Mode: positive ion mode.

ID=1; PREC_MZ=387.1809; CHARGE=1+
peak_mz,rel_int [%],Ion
69.035,1,
77.039,1,
79.055,2,
93.069,1,
103.055,2,
105.070,100,C8H9+
119.050,3,
121.065,10,C8H9O+
129.054,2,
147.065,1,
267.124,4,
281.102,3,
369.168,1,
387.181,65,C22H27O6+ (precursor)
-> The ion is C22H27O6+. Confidence 0.99. RT 39 s.

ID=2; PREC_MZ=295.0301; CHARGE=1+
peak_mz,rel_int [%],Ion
124.938,3,
149.024,1,
156.964,4,
213.027,100,C10H14Br+
213.114,2,
235.109,1,
295.029,13,C12H15BrF3+ (precursor)
-> Formula only (level 4): ion C12H15BrF3+; adduct uncertain. RT 24 s.

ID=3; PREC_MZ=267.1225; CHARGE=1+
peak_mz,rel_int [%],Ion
51.024,1,
53.042,2,
55.055,2,
57.037,6,
61.030,6,
69.035,35,
71.051,3,
73.032,2,
75.050,2,
77.038,3,
77.046,1,
81.032,2,
83.051,5,
85.029,13,C4H5O2+
91.040,5,
91.055,5,
93.071,21,C7H9+
98.986,4,
99.044,3,
105.070,3,
111.043,7,
121.065,100,C8H9O+
129.055,19,C6H9O3+
147.065,26,C6H11O4+
151.028,1,
237.136,2,
249.187,2,
267.123,52,C14H19O5+ (precursor)
-> The ion is C14H19O5+. Confidence 1.00. RT 33 s.
Possible structures for C14H20O6 [M+H-H2O]+ (probability): Cc1ccc(C2OC(CO)C(O)C(C(O)CO)O2)cc1, p=0.06; Cc1ccc(C2OCC(O)C(C(O)C(O)CO)O2)cc1, p=0.06; not listed, p=0.88

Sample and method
Material: lipid standards
Run type: standard
Dataset: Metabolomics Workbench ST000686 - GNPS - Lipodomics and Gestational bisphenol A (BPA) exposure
